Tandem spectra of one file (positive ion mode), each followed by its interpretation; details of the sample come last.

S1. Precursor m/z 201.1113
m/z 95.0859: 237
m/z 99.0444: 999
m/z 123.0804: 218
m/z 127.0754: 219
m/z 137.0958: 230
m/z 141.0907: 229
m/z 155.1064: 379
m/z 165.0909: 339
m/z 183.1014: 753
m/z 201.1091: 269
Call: C10H17O4+; most likely C10H16O4 as [M+H]+. No structure assigned. Observed at 92 s.
Possible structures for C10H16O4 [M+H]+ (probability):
  31% 6,9-dioxo-decanoic acid, CC(=O)CCC(=O)CCCCC(=O)O
  69% not listed
Annotated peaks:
  183.1014 C10H15O3+ loss of H2O
  165.0909 C10H13O2+ loss of 2 H2O
  155.1064 C9H15O2+ loss of CH2O2
  141.0907 C8H13O2+ loss of C2H4O2
  137.0958 C9H13O+ loss of CH2O2 + H2O
  127.0754 C7H11O2+ loss of C3H6O2
  123.0804 C8H11O+ loss of C2H6O3
  99.0444 C5H7O2+ loss of C5H10O2
  95.0859 C7H11+ loss of C3H6O4

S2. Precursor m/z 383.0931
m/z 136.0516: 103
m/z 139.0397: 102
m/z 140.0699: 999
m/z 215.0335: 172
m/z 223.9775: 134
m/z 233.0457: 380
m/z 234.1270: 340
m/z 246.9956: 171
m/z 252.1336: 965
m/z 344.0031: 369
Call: Not annotated. Observed at 94 s.

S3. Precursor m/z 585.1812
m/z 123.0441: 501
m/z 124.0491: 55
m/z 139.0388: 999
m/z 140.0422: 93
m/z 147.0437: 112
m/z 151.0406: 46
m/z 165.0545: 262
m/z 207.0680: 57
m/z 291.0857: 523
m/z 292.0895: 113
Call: The ion is C26H33O15+. Class: Flavonoids. Observed at 92 s.
Annotated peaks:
  291.0857 C15H15O6+
  165.0545 C9H9O3+
  147.0437 C9H7O2+
  139.0388 C7H7O3+
  123.0441 C7H7O2+

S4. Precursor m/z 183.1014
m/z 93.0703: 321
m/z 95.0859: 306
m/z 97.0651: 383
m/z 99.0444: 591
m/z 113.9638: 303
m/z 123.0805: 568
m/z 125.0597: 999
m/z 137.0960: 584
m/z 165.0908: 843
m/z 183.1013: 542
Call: The ion is C10H15O3+. Observed at 91 s.
Annotated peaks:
  183.1013 precursor
  165.0908 C10H13O2+ loss of H2O
  137.0960 C9H13O+ loss of CH2O2
  125.0597 C7H9O2+ loss of C3H6O
  123.0805 C8H11O+ loss of C2H4O2
  99.0444 C5H7O2+ loss of C5H8O
  97.0651 C6H9O+ loss of C4H6O2
  95.0859 C7H11+ loss of C3H4O3
  93.0703 C7H9+ loss of C3H6O3

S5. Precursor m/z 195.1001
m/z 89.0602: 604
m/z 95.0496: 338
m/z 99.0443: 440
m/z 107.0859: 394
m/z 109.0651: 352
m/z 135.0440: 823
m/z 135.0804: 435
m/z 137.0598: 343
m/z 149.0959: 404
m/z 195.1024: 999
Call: The ion is C11H15O3+. Observed at 91 s.
Annotated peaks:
  195.1024 precursor
  149.0959 C10H13O+ loss of CH2O2
  137.0598 C8H9O2+ loss of C3H6O
  135.0804 C9H11O+ loss of C2H4O2
  135.0440 C8H7O2+ loss of C3H8O
  109.0651 C7H9O+ loss of C4H6O2
  107.0859 C8H11+ loss of C3H4O3
  99.0443 C5H7O2+ loss of C6H8O
  95.0496 C6H7O+ loss of C5H8O2

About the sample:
Source given for the study: environmental samples
Acquired on: Q Exactive
Preparation in this study: Surfaces swabbed with prewashed 50% ethanol swabs; extracts analyzed by LC-MS/MS on a Q Exactive in data-dependent mode.
Material: surface swab
Extract: 50% ethanol swab
Setting: roommates apartment
Data set: MS Human Habitat Group 4
